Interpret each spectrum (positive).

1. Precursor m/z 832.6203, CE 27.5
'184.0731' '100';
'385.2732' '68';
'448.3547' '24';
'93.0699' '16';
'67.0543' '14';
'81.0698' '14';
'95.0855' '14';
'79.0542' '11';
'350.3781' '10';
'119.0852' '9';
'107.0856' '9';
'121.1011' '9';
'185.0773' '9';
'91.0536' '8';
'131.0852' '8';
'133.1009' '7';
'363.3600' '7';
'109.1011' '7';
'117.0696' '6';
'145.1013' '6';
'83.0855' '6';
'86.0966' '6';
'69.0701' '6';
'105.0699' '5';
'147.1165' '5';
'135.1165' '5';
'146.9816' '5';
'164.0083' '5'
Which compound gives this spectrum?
The ion is C49H87NO7P+. Retention time: 21.3 min.
Fragment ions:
67.0543 C5H7+
69.0701 C5H9+
79.0542 C6H7+
81.0698 C6H9+
83.0855 C6H11+
86.0966 C5H12N+
91.0536 C7H7+
93.0699 C7H9+
95.0855 C7H11+
105.0699 C8H9+
107.0856 C8H11+
109.1011 C8H13+
117.0696 C9H9+
119.0852 C9H11+
121.1011 C9H13+
131.0852 C10H11+
133.1009 C10H13+
135.1165 C10H15+
145.1013 C11H13+
147.1165 C11H15+
350.3781 C24H48N+
385.2732 C25H37O3+
448.3547 C24H51NO4P+

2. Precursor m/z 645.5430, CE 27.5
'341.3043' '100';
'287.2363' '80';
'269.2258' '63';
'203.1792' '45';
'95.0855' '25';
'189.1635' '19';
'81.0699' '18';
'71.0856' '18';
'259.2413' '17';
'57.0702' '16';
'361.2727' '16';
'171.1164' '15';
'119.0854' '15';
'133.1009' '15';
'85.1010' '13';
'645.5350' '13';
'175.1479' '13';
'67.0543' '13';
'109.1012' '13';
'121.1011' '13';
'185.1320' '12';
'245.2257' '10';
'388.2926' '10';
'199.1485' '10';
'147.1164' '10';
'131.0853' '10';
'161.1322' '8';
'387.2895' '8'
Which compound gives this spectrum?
Likely formula C41H72O5 ([M+H]+, ion C41H73O5+). Retention time: 21.3 min.
Fragment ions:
57.0702 C4H9+
67.0543 C5H7+
71.0856 C5H11+
81.0699 C6H9+
85.1010 C6H13+
95.0855 C7H11+
109.1012 C8H13+
119.0854 C9H11+
121.1011 C9H13+
131.0853 C10H11+
133.1009 C10H13+
147.1164 C11H15+
161.1322 C12H17+
171.1164 C13H15+
175.1479 C13H19+
185.1320 C14H17+
189.1635 C14H21+
199.1485 C15H19+
203.1792 C15H23+
245.2257 C18H29+
259.2413 C19H31+
269.2258 C20H29+
287.2363 C20H31O+
341.3043 C21H41O3+
361.2727 C23H37O3+
387.2895 C25H39O3+

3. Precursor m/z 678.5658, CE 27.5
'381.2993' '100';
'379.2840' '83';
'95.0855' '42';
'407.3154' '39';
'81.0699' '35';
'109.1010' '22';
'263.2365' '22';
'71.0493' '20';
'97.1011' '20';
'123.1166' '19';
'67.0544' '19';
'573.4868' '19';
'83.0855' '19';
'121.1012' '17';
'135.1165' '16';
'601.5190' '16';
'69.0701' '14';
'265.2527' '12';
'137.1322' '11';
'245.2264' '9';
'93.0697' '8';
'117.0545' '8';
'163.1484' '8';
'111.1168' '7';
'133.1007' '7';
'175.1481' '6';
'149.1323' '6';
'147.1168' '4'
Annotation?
Likely formula C41H72O6 ([M+NH4]+, ion C41H76NO6+). Retention time: 21.3 min.
Fragment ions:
67.0544 C5H7+
69.0701 C5H9+
71.0493 C4H7O+
81.0699 C6H9+
83.0855 C6H11+
93.0697 C7H9+
95.0855 C7H11+
97.1011 C7H13+
109.1010 C8H13+
111.1168 C8H15+
117.0545 C5H9O3+
121.1012 C9H13+
123.1166 C9H15+
133.1007 C10H13+
135.1165 C10H15+
137.1322 C10H17+
149.1323 C11H17+
163.1484 C12H19+
175.1481 C13H19+
245.2264 C18H29+
263.2365 C18H31O+
265.2527 C18H33O+
379.2840 C23H39O4+
381.2993 C23H41O4+
407.3154 C25H43O4+
573.4868 C37H65O4+
601.5190 C39H69O4+

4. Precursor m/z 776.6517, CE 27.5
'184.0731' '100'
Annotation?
Likely formula C44H90NO7P ([M+H]+, ion C44H91NO7P+). Class: Glycerophospholipids. Retention time: 21.4 min.

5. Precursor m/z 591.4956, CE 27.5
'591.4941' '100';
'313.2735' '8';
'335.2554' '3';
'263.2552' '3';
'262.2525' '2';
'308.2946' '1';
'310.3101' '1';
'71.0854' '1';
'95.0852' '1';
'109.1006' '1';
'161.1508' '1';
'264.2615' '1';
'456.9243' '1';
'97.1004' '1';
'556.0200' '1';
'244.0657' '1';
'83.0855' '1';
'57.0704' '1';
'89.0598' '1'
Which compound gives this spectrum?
Tentative composition C35H68NaO5+. Retention time: 21.3 min.
Fragment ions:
57.0704 C4H9+
71.0854 C5H11+
83.0855 C6H11+
95.0852 C7H11+
97.1004 C7H13+
109.1006 C8H13+
313.2735 C19H37O3+
335.2554 C19H36NaO3+
591.4941 C35H68NaO5+ (precursor)

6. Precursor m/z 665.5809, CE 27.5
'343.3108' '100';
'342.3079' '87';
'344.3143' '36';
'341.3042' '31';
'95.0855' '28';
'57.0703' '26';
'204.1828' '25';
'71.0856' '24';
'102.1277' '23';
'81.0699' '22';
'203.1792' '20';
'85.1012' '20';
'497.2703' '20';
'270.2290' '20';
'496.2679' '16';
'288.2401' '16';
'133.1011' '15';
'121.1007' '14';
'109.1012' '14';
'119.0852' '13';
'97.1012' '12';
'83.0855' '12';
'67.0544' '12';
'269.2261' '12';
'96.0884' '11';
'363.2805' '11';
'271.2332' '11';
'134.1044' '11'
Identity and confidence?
The ion is C40H77N2O5+. This ion alone may not settle the call. Retention time: 21.3 min.
Fragment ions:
57.0703 C4H9+
67.0544 C5H7+
71.0856 C5H11+
81.0699 C6H9+
83.0855 C6H11+
85.1012 C6H13+
95.0855 C7H11+
97.1012 C7H13+
102.1277 C6H16N+
109.1012 C8H13+
119.0852 C9H11+
121.1007 C9H13+
133.1011 C10H13+
203.1792 C15H23+
269.2261 C20H29+
341.3042 C21H41O3+
343.3108 C23H39N2+
363.2805 C25H35N2+

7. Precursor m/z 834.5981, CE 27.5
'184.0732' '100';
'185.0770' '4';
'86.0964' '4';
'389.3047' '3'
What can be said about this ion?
Fragments are those of a phosphatidylcholine. Mass fits PC 40:6, C48H84NO8P, as [M+H]+. Retention time: 21.4 min.
Fragment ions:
86.0964 C5H12N+

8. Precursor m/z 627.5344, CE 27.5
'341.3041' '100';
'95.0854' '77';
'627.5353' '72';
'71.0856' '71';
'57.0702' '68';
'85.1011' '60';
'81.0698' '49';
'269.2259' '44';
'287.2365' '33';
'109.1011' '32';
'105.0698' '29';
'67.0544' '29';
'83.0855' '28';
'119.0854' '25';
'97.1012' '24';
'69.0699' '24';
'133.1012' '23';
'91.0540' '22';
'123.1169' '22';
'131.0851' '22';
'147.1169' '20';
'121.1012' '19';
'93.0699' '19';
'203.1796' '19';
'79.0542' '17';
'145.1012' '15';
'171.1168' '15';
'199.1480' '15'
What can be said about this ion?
Tentative composition C41H71O4+. Retention time: 21.3 min.
Fragment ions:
57.0702 C4H9+
67.0544 C5H7+
69.0699 C5H9+
71.0856 C5H11+
79.0542 C6H7+
81.0698 C6H9+
83.0855 C6H11+
85.1011 C6H13+
91.0540 C7H7+
93.0699 C7H9+
95.0854 C7H11+
97.1012 C7H13+
105.0698 C8H9+
109.1011 C8H13+
119.0854 C9H11+
121.1012 C9H13+
123.1169 C9H15+
131.0851 C10H11+
133.1012 C10H13+
145.1012 C11H13+
147.1169 C11H15+
171.1168 C13H15+
199.1480 C15H19+
203.1796 C15H23+
269.2259 C20H29+
287.2365 C20H31O+
341.3041 C21H41O3+
627.5353 C41H71O4+ (precursor)

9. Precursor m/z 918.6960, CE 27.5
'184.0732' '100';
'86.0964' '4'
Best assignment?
Likely formula C54H96NO8P ([M+H]+, ion C54H97NO8P+). Retention time: 21.4 min.

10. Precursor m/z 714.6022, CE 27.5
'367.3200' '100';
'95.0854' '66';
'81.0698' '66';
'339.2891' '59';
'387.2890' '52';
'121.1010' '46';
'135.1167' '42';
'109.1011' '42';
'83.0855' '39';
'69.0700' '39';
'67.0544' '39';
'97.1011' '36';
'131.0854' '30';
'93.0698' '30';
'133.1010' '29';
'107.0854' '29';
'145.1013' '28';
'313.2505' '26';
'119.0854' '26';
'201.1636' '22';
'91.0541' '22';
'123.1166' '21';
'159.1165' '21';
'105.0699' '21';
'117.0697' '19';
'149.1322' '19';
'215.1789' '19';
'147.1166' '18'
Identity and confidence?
Lipid: DG 42:6 (C45H76O5, [M+NH4]+). Only the total of carbons and double bonds is known. Retention time: 21.3 min.
Fragment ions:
67.0544 C5H7+
69.0700 C5H9+
81.0698 C6H9+
83.0855 C6H11+
91.0541 C7H7+
93.0698 C7H9+
95.0854 C7H11+
97.1011 C7H13+
105.0699 C8H9+
107.0854 C8H11+
109.1011 C8H13+
117.0697 C9H9+
119.0854 C9H11+
121.1010 C9H13+
123.1166 C9H15+
131.0854 C10H11+
133.1010 C10H13+
135.1167 C10H15+
145.1013 C11H13+
147.1166 C11H15+
149.1322 C11H17+
159.1165 C12H15+
201.1636 C15H21+
215.1789 C16H23+
339.2891 C21H39O3+
367.3200 C23H43O3+
387.2890 C25H39O3+

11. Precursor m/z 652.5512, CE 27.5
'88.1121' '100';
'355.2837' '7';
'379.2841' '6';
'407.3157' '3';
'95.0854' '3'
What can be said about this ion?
The ion is C39H74NO6+. Retention time: 21.2 min.
Fragment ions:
355.2837 C21H39O4+
379.2841 C23H39O4+

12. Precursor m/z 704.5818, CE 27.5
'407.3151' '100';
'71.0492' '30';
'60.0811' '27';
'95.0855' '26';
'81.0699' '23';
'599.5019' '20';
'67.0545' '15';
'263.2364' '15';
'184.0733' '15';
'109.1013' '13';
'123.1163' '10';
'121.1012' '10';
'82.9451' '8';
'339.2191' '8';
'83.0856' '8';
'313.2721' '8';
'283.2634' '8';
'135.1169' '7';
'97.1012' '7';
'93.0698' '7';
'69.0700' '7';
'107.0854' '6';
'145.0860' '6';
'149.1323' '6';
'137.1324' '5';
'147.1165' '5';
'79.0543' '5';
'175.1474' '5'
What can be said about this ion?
The ion is C43H78NO6+. Class: Glycerolipids. Retention time: 21.4 min.
Fragment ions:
67.0545 C5H7+
69.0700 C5H9+
71.0492 C4H7O+
79.0543 C6H7+
81.0699 C6H9+
83.0856 C6H11+
93.0698 C7H9+
95.0855 C7H11+
97.1012 C7H13+
107.0854 C8H11+
109.1013 C8H13+
121.1012 C9H13+
123.1163 C9H15+
135.1169 C10H15+
137.1324 C10H17+
145.0860 C7H13O3+
147.1165 C11H15+
149.1323 C11H17+
175.1474 C13H19+
263.2364 C18H31O+
283.2634 C18H35O2+
407.3151 C25H43O4+
599.5019 C39H67O4+

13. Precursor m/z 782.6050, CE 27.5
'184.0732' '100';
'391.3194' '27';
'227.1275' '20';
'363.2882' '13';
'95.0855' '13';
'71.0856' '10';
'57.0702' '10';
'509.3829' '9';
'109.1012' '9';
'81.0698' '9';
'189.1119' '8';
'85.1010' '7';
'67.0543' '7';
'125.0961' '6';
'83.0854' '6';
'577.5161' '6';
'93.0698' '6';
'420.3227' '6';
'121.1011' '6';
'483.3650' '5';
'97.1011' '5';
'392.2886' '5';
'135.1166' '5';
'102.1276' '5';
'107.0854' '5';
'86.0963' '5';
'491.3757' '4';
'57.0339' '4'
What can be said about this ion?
The ion is C45H85NO7P+. Class: Glycerophospholipids. Retention time: 21.3 min.
Fragment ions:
57.0339 C3H5O+
57.0702 C4H9+
67.0543 C5H7+
71.0856 C5H11+
81.0698 C6H9+
83.0854 C6H11+
85.1010 C6H13+
86.0963 C5H12N+
93.0698 C7H9+
95.0855 C7H11+
97.1011 C7H13+
102.1276 C6H16N+
107.0854 C8H11+
109.1012 C8H13+
121.1011 C9H13+
125.0961 C8H13O+
135.1166 C10H15+
189.1119 C9H17O4+
227.1275 C12H19O4+
363.2882 C23H39O3+
391.3194 C25H43O3+
420.3227 C22H47NO4P+
577.5161 C37H69O4+

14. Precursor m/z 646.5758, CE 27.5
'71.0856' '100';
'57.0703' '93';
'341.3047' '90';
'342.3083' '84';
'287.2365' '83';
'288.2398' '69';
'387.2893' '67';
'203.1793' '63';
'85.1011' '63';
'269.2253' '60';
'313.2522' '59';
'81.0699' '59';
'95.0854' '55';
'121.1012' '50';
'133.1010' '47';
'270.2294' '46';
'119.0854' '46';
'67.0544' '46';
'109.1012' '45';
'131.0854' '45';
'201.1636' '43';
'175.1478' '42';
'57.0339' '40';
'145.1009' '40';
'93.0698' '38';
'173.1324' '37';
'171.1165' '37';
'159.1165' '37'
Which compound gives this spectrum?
Likely formula C41H72O4 ([M+NH4]+, ion C41H76NO4+). Class: Glycerolipids. Retention time: 21.3 min.
Fragment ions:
57.0339 C3H5O+
57.0703 C4H9+
67.0544 C5H7+
71.0856 C5H11+
81.0699 C6H9+
85.1011 C6H13+
93.0698 C7H9+
95.0854 C7H11+
109.1012 C8H13+
119.0854 C9H11+
121.1012 C9H13+
131.0854 C10H11+
133.1010 C10H13+
145.1009 C11H13+
159.1165 C12H15+
171.1165 C13H15+
173.1324 C13H17+
175.1478 C13H19+
201.1636 C15H21+
203.1793 C15H23+
269.2253 C20H29+
287.2365 C20H31O+
313.2522 C22H33O+
341.3047 C21H41O3+

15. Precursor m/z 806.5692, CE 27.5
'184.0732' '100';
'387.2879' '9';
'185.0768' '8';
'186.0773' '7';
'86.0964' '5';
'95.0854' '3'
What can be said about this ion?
Likely formula C46H80NO8P ([M+H]+, ion C46H81NO8P+). Class: Glycerophospholipids. Retention time: 21.4 min.
Fragment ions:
86.0964 C5H12N+
387.2879 C25H39O3+

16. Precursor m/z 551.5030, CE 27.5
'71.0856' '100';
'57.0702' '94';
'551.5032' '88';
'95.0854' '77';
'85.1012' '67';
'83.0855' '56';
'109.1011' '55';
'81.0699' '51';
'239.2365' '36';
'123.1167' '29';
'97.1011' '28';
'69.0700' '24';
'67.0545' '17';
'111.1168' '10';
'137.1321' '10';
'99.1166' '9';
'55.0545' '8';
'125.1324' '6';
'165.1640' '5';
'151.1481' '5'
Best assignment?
The ion is C35H67O4+. Retention time: 21.3 min.
Fragment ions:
55.0545 C4H7+
57.0702 C4H9+
67.0545 C5H7+
69.0700 C5H9+
71.0856 C5H11+
81.0699 C6H9+
83.0855 C6H11+
85.1012 C6H13+
95.0854 C7H11+
97.1011 C7H13+
99.1166 C7H15+
109.1011 C8H13+
111.1168 C8H15+
123.1167 C9H15+
125.1324 C9H17+
137.1321 C10H17+
151.1481 C11H19+
165.1640 C12H21+
239.2365 C16H31O+
551.5032 C35H67O4+ (precursor)

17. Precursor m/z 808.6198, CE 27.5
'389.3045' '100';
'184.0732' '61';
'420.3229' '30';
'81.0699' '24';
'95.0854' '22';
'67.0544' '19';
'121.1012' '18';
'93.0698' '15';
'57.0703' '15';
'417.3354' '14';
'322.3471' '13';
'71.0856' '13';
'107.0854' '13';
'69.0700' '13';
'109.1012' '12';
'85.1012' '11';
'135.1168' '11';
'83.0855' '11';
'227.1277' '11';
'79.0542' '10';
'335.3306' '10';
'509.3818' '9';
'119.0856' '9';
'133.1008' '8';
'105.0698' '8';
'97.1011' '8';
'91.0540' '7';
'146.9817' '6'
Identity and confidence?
The ion is C47H87NO7P+. Retention time: 21.3 min.
Fragment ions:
57.0703 C4H9+
67.0544 C5H7+
69.0700 C5H9+
71.0856 C5H11+
79.0542 C6H7+
81.0699 C6H9+
83.0855 C6H11+
85.1012 C6H13+
91.0540 C7H7+
93.0698 C7H9+
95.0854 C7H11+
97.1011 C7H13+
105.0698 C8H9+
107.0854 C8H11+
109.1012 C8H13+
119.0856 C9H11+
121.1012 C9H13+
133.1008 C10H13+
135.1168 C10H15+
227.1277 C12H19O4+
322.3471 C22H44N+
335.3306 C23H43O+
389.3045 C25H41O3+
417.3354 C27H45O3+
420.3229 C22H47NO4P+

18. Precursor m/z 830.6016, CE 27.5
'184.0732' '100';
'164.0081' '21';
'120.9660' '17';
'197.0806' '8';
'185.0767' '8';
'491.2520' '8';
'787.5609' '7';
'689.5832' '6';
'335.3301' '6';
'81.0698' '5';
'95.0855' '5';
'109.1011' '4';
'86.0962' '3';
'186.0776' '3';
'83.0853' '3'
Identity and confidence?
The ion is C47H86NNaO7P+. This ion alone may not settle the call. Retention time: 21.4 min.
Fragment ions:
81.0698 C6H9+
95.0855 C7H11+
164.0081 C2H8NNaO4P+
197.0806 C10H13O4+
335.3301 C23H43O+
491.2520 C25H41NaO6P+
689.5832 C45H78NaO3+
787.5609 C45H81NaO7P+

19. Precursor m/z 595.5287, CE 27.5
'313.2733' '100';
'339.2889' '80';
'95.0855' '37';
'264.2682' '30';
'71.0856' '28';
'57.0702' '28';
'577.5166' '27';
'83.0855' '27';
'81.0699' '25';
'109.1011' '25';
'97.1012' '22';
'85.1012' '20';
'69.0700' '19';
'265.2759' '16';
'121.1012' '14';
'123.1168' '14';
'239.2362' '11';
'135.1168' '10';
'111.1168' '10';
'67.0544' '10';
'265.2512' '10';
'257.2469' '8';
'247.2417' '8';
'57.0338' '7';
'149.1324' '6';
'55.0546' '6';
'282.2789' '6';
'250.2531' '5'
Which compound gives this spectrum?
Likely formula C37H70O5 ([M+H]+, ion C37H71O5+). Retention time: 21.3 min.
Fragment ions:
55.0546 C4H7+
57.0338 C3H5O+
57.0702 C4H9+
67.0544 C5H7+
69.0700 C5H9+
71.0856 C5H11+
81.0699 C6H9+
83.0855 C6H11+
85.1012 C6H13+
95.0855 C7H11+
97.1012 C7H13+
109.1011 C8H13+
111.1168 C8H15+
121.1012 C9H13+
123.1168 C9H15+
135.1168 C10H15+
149.1324 C11H17+
239.2362 C16H31O+
247.2417 C18H31+
257.2469 C16H33O2+
265.2512 C18H33O+
313.2733 C19H37O3+
339.2889 C21H39O3+
577.5166 C37H69O4+

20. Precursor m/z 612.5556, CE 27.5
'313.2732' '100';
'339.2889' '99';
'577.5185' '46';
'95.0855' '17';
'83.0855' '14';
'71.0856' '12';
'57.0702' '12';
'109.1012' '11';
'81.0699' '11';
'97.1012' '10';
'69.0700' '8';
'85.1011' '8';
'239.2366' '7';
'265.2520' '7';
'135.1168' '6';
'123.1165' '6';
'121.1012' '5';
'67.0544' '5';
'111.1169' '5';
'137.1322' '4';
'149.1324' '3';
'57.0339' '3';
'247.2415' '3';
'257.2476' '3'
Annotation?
Level 3: DG 16:0_18:1 | C37H70O5 | [M+NH4]+. Retention time: 21.4 min.
Fragment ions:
57.0702 C4H9+
67.0544 C5H7+
69.0700 C5H9+
71.0856 C5H11+
81.0699 C6H9+
83.0855 C6H11+
85.1011 C6H13+
95.0855 C7H11+
97.1012 C7H13+
109.1012 C8H13+
111.1169 C8H15+
121.1012 C9H13+
123.1165 C9H15+
135.1168 C10H15+
137.1322 C10H17+
239.2366 C16H31O+
265.2520 C18H33O+
313.2732 C19H37O3+
339.2889 C21H39O3+
577.5185 C37H69O4+

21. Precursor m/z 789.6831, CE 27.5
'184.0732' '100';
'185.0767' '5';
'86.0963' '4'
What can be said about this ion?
Likely formula C45H93N2O6P ([M+H]+, ion C45H94N2O6P+). Retention time: 21.3 min.

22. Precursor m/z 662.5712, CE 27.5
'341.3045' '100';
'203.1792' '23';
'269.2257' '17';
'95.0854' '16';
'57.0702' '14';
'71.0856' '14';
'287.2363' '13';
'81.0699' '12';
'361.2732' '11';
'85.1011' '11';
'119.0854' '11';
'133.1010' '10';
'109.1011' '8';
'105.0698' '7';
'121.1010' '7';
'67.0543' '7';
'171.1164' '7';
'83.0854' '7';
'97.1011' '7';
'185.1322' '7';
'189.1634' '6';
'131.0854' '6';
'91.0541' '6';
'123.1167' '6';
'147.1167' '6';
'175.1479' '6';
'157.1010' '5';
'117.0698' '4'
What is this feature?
[M+NH4]+ of DG 18:0_20:4, C41H72O5; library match, given at the level the spectrum supports. Retention time: 21.3 min.
Fragment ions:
91.0541 C7H7+
95.0854 C7H11+
97.1011 C7H13+
105.0698 C8H9+
109.1011 C8H13+
117.0698 C9H9+
119.0854 C9H11+
121.1010 C9H13+
123.1167 C9H15+
131.0854 C10H11+
133.1010 C10H13+
147.1167 C11H15+
157.1010 C12H13+
171.1164 C13H15+
175.1479 C13H19+
185.1322 C14H17+
189.1634 C14H21+
203.1792 C15H23+
269.2257 C20H29+
287.2363 C20H31O+
341.3045 C21H41O3+
361.2732 C23H37O3+

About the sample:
Instrument: Thermo Q Exactive Orbitrap
Run type: pooled QC
Method: positive mode
Sample: chromatography: Reversed phase; Imtakt Cadenza CD-C18 (150 x 2.1mm, 3um); sample source: Heart; material: Heart; treatment: High Fat Diet
Data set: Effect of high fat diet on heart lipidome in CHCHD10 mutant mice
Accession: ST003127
